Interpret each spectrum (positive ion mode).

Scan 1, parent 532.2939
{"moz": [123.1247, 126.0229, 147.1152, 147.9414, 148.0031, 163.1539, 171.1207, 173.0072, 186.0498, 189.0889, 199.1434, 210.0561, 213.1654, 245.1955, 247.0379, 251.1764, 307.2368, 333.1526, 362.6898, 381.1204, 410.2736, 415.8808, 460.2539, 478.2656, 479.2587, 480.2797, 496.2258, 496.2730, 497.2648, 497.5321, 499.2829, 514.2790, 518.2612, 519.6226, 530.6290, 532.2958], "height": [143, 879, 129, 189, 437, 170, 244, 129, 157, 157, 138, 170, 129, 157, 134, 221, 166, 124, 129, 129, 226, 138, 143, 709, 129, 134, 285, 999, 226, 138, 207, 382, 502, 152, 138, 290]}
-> Ion formula C26H46NO8S+; adduct and structure open. Confidence 0.95. Eluted at 145 s.
Peak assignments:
m/z 532.2958 C26H46NO8S+ (precursor)
m/z 514.2790 C26H44NO7S+
m/z 496.2730 C26H42NO6S+
m/z 478.2656 C26H40NO5S+
m/z 460.2539 C26H38NO4S+
m/z 333.1526 C15H25O8+
m/z 245.1955 C14H29OS+
m/z 210.0561 C13H8NO2+
m/z 173.0072 C6H5O6+
m/z 171.1207 C10H19S+
m/z 126.0229 C2H8NO3S+
Possible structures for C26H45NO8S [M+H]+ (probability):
CC(CCC(=O)NCCS(=O)(=O)O)C1CCC2(O)C3C(O)CC4CC(O)CC(O)C4(C)C3CCC12C 17%
CCC12CCC(O)CC1C(O)C(O)C1C3CCC(C(C)CCC(=O)NCCS(=O)(=O)O)C3C(O)CC12 14%
CC(CCC(=O)NCCS(=O)(=O)O)C1CCC2C3C(O)CC4C(O)C(O)CCC4(C)C3CC(O)C12C 8%
CC(CC(O)C(=O)NCCS(=O)(=O)O)C1CC(O)C2C3C(O)CC4CC(O)CCC4(C)C3CCC12C 4%
something else 57%

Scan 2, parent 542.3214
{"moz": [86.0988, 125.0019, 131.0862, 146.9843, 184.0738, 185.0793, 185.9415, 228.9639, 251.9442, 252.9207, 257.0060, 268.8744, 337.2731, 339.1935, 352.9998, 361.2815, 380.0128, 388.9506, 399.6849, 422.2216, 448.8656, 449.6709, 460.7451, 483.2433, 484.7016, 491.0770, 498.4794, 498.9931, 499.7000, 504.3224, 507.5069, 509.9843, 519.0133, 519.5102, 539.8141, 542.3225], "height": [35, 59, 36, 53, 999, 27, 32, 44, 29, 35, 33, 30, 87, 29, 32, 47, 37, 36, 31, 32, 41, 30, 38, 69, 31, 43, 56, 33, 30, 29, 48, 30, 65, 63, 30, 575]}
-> Ion formula C26H50NNaO7P+; adduct and structure open. This ion alone may not settle the call. Confidence 0.98. Eluted at 224 s.
Peak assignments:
m/z 542.3225 C26H50NNaO7P+ (precursor)
m/z 146.9843 C4H4O4P+

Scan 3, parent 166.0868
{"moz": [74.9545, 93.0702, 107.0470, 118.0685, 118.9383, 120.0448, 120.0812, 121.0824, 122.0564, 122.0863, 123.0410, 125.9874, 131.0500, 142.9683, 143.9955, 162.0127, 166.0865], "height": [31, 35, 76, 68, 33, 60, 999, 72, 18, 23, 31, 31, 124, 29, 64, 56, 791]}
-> Ion C9H12NO2+, likely [M+H]+ of C9H11NO2; structure open. Confidence 1.00. Eluted at 22 s.
Peak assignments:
m/z 166.0865 C9H12NO2+ (precursor)
m/z 131.0500 C9H7O+
m/z 120.0812 C8H10N+
m/z 120.0448 C7H6NO+

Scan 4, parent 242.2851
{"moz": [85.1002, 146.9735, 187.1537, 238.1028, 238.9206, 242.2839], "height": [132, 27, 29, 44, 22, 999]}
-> Ion formula C16H36N+; adduct and structure open. Class: Organonitrogen compounds. Confidence 0.97. Eluted at 550 s.
Peak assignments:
m/z 242.2839 C16H36N+ (precursor)
m/z 85.1002 C6H13+

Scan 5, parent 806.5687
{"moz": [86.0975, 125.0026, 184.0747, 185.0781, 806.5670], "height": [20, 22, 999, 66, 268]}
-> Lipid PC 38:6 (C46H80NO8P, [M+H]+); chains and positions are not fixed. Confidence 0.95. Eluted at 315 s.

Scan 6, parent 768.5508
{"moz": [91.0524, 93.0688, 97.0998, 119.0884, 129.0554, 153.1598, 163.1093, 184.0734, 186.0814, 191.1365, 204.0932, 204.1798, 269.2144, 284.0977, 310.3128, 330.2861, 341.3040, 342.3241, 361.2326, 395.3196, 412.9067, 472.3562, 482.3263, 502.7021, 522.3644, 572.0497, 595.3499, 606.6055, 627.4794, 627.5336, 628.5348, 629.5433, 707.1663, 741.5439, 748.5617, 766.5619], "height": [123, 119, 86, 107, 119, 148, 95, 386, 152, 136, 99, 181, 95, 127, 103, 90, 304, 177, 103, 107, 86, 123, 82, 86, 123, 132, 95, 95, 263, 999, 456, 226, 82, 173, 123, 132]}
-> Ion formula C43H79NO8P+; adduct and structure open. Confidence 0.94. Eluted at 500 s.
Peak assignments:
m/z 741.5439 C42H78O8P+
m/z 627.5336 C41H71O4+
m/z 482.3263 C23H49NO7P+
m/z 472.3562 C26H51NO4P+
m/z 341.3040 C21H41O3+
m/z 310.3128 C20H40NO+
m/z 184.0734 C5H15NO4P+
m/z 129.0554 C6H9O3+
m/z 93.0688 C7H9+

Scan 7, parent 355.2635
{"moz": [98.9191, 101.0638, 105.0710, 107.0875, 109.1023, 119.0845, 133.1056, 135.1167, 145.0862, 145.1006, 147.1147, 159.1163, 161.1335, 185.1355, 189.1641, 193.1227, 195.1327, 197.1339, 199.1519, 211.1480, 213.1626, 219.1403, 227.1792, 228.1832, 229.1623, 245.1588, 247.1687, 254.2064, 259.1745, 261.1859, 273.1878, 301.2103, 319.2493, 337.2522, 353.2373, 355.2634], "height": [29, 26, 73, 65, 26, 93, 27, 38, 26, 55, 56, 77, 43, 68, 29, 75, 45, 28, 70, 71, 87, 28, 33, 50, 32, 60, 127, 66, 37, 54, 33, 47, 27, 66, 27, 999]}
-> Ion formula C24H35O2+; adduct and structure open. Confidence 0.98. Eluted at 176 s.
Peak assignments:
m/z 355.2634 C24H35O2+ (precursor)
m/z 337.2522 C24H33O+
m/z 261.1859 C17H25O2+
m/z 247.1687 C16H23O2+
m/z 227.1792 C17H23+
m/z 213.1626 C16H21+
m/z 211.1480 C16H19+
m/z 197.1339 C15H17+
m/z 193.1227 C12H17O2+
m/z 189.1641 C14H21+
m/z 161.1335 C12H17+
m/z 159.1163 C12H15+
m/z 145.1006 C11H13+
m/z 135.1167 C10H15+
m/z 119.0845 C9H11+
m/z 109.1023 C8H13+
m/z 105.0710 C8H9+

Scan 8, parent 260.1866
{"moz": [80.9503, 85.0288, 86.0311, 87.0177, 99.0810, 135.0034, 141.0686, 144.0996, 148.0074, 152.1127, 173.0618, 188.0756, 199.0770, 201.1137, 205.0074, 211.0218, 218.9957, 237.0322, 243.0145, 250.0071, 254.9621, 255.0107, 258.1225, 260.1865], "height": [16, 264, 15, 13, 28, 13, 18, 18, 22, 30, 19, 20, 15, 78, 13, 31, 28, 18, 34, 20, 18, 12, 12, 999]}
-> Ion formula C13H26NO4+; adduct and structure open. Confidence 0.98. Eluted at 122 s.
Peak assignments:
m/z 260.1865 C13H26NO4+ (precursor)
m/z 201.1137 C10H17O4+
m/z 141.0686 C11H9+
m/z 99.0810 C6H11O+
m/z 85.0288 C4H5O2+

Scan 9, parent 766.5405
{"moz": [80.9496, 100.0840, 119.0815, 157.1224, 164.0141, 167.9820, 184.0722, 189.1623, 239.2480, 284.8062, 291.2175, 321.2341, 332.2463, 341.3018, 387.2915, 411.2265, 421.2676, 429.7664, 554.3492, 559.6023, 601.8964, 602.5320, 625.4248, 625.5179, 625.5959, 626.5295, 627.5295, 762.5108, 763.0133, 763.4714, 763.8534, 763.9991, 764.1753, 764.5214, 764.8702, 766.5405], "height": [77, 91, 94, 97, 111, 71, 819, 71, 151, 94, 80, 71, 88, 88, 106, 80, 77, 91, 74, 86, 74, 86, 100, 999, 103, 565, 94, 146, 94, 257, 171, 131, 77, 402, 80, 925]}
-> Ion formula C43H77NO8P+; adduct and structure open. Confidence 0.96. Eluted at 717 s.
Peak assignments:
m/z 766.5405 C43H77NO8P+ (precursor)
m/z 626.5295 C37H73NO4P+
m/z 625.5179 C41H69O4+
m/z 625.4248 C35H62O7P+
m/z 387.2915 C25H39O3+
m/z 291.2175 C15H31O5+
m/z 189.1623 C14H21+
m/z 184.0722 C5H15NO4P+
m/z 157.1224 C9H17O2+

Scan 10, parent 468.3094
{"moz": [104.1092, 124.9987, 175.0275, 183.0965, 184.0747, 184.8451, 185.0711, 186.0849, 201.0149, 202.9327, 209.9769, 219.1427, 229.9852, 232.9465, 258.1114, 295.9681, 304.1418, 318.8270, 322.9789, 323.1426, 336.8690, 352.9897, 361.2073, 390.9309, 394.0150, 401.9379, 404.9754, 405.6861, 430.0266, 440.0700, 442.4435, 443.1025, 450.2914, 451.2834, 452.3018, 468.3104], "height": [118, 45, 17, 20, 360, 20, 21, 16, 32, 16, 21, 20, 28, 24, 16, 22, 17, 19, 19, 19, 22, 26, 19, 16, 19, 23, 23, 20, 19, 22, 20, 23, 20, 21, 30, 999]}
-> Ion formula C22H47NO7P+; adduct and structure open. Confidence 0.97. Eluted at 206 s.
Peak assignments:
m/z 468.3104 C22H47NO7P+ (precursor)
m/z 451.2834 C22H44O7P+
m/z 258.1114 C8H21NO6P+
m/z 201.0149 C4H10O7P+
m/z 124.9987 C2H6O4P+

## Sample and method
Species: Mus musculus
MS platform: Bruker impact HD (Q-TOF)
Preparation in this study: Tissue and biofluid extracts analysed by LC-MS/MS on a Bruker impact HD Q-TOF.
This injection: material: serum; time: embryonic day 17.5; treatment: poly(I:C) (maternal immune stimulation)
Project: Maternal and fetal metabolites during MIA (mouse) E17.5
Keywords: Microbiome, pregnancy, fetomaternal
